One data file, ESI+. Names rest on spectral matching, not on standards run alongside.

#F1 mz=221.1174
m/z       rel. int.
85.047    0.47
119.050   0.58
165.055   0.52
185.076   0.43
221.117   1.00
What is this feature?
Fragment formulas: 165.055 C9H9O3+, 119.050 C8H7O+. Ion formula C13H17O3+; adduct and structure open. Observed at 0.9 min. Collision energy 30.
Possible structures for C13H18O4 [M+H-H2O]+ (probability): butyl 2-hydroxy-3-(4-hydroxyphenyl)propanoate, CCCCOC(=O)C(O)Cc1ccc(O)cc1, p=30% | not listed, p=70%

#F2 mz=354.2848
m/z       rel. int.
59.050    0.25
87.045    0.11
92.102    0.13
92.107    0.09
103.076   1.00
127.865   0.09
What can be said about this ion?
Fragment formulas: 103.076 C5H11O2+, 59.050 C3H7O+. C17H40NO6+; most likely C17H36O6 as [M+NH4]+. No structure assigned. Likely class: Organooxygen compounds. Observed at 1.2 min. Collision energy 30.
Possible structures for C17H36O6 [M+NH4]+ (probability): CCCCOCCOCCOCOCCOCCOCCCC, p=27% | not listed, p=73%

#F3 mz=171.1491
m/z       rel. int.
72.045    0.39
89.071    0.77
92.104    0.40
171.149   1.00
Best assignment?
Fragment formulas: 89.071 C3H9N2O+, 72.045 C3H6NO+. Ion formula C9H19N2O+; adduct and structure open. Observed at 1.2 min. Collision energy 30.
Possible structures for C9H18N2O [M+H]+ (probability): 3-Cyclohexyl-1,1-dimethylurea, CN(C)C(=O)NC1CCCCC1, p=30% | 3-butyl-2,3,6,7-tetrahydro-1,4-oxazepin-5-amine, CCCCC1COCCC(N)=N1, p=6% | not listed, p=64%

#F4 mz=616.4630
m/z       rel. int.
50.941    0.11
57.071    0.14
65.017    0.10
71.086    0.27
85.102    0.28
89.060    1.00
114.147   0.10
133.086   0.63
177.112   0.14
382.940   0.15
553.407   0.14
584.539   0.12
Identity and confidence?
C30H66NO11+; most likely C30H62O11 as [M+NH4]+. No structure assigned. Likely class: Organooxygen compounds. Observed at 1.2 min. Collision energy 30.
Possible structures for C30H62O11 [M+NH4]+ (probability): CCCCCCCCCCOCCOCCOCCOCCOCCOCCOCCOCCOCCOCCO, p=46% | not listed, p=54%

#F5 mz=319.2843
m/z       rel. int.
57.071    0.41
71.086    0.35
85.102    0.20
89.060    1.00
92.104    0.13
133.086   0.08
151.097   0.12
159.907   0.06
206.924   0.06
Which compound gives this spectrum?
Peaks explained: 71.086 C5H11+, 57.071 C4H9+. [M+H]+, C18H38O4, CCCCCCCCCCCCOCCOCCOCCO, Triethylene Glycol Monododecyl Ether [level 2] Chain, branch and double-bond positions are not determined. Observed at 1.2 min. Collision energy 30.

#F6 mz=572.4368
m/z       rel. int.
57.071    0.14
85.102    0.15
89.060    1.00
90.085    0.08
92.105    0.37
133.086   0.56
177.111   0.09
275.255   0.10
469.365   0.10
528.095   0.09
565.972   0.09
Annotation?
Peaks explained: 133.086 C6H13O3+, 89.060 C4H9O2+, 85.102 C6H13+, 57.071 C4H9+. C28H62NO10+; most likely C28H58O10 as [M+NH4]+. No structure assigned. Likely class: Organooxygen compounds. Observed at 1.2 min. Collision energy 30.
Possible structures for C28H58O10 [M+NH4]+ (probability): CCCCCCCCCCOCCOCCOCCOCCOCCOCCOCCOCCOCCO, p=13% | CCCCCCC(CCC)OCCOCCOCCOCCOCCOCCOCCOCCOCCO, p=5% | CCCCCCCCC(C)OCCOCCOCCOCCOCCOCCOCCOCCOCCO (in silico), p=4% | not listed, p=78%

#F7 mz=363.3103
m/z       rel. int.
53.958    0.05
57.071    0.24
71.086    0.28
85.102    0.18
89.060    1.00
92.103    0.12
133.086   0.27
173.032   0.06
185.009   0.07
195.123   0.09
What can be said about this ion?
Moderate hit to 3,6,9,12-Tetraoxatetracosan-1-ol, CCCCCCCCCCCCOCCOCCOCCOCCO; C20H42O5 as [M+H]+. The formula is firmer than the structure. Chain isomers are possible. Observed at 1.2 min. Collision energy 30.

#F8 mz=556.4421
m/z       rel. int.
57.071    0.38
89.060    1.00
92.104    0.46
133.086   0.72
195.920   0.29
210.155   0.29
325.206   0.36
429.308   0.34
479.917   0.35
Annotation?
Fragment formulas: 133.086 C6H13O3+, 89.060 C4H9O2+. C28H62NO9+; most likely C28H58O9 as [M+NH4]+. No structure assigned. Observed at 1.3 min. Collision energy 30.
Possible structures for C28H58O9 [M+NH4]+ (probability): Octaethylene glycol monododecyl ether, CCCCCCCCCCCCOCCOCCOCCOCCOCCOCCOCCOCCO, p=49% | CCCCCCOCCOCCOCCOCCOCCOCCOCCOCCOCCCCCC, p=15% | CCCCCCCCOCCOCCOCCOCCOCCOCCOCCOCCOCCCC, p=7% | CCCCCCCOCCOCCOCCOCCOCCOCCOCCOCCOCCCCC, p=5% | not listed, p=24%

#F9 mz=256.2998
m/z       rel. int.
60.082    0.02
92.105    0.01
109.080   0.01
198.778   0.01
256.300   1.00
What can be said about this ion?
Ion formula C17H38N+; adduct and structure open. Observed at 1.3 min. Collision energy 30.

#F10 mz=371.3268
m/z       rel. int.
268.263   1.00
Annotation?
Ion formula C21H43N2O3+; adduct and structure open. Observed at 1.3 min. Collision energy 30.

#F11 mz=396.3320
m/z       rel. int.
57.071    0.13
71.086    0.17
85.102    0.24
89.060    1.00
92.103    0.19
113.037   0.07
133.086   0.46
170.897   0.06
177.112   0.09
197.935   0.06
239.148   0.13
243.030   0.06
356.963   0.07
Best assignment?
Assigned ions: 133.086 C6H13O3+, 89.060 C4H9O2+, 85.102 C6H13+, 71.086 C5H11+. C20H46NO6+; most likely C20H42O6 as [M+NH4]+. No structure assigned. Likely class: Organooxygen compounds. Observed at 1.3 min. Collision energy 30.
Possible structures for C20H42O6 [M+NH4]+ (probability): 2-[2-[2-[2-(2-decoxyethoxy)ethoxy]ethoxy]ethoxy]ethanol, CCCCCCCCCCOCCOCCOCCOCCOCCO, p=52% | CCCCC(C)CCCCOCCOCCOCCOCCOCCO, p=6% | CCCCCCC(C)CCOCCOCCOCCOCCOCCO, p=5% | CC(C)CCCCCCCOCCOCCOCCOCCOCCO, p=4% | CCCCCC(C)CCCOCCOCCOCCOCCOCCO, p=4% | not listed, p=29%

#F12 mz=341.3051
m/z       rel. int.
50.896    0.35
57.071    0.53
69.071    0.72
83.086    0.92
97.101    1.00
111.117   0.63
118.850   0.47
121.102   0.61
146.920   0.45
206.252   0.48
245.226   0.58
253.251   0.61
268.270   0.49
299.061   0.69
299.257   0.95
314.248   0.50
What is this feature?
Ion formula C21H41O3+; adduct and structure open. Observed at 1.4 min. Collision energy 30.

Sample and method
Organism: Homo sapiens
MS platform: Thermo Q Exactive Orbitrap
Study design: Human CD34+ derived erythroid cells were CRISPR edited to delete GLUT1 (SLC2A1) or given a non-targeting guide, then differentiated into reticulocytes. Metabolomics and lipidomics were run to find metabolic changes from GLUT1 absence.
Material: cultured CD34+-derived reticulocytes
Extract: MeOH:MeCN:H2O (5:3:2)
Method: lipidomics, positive mode
Data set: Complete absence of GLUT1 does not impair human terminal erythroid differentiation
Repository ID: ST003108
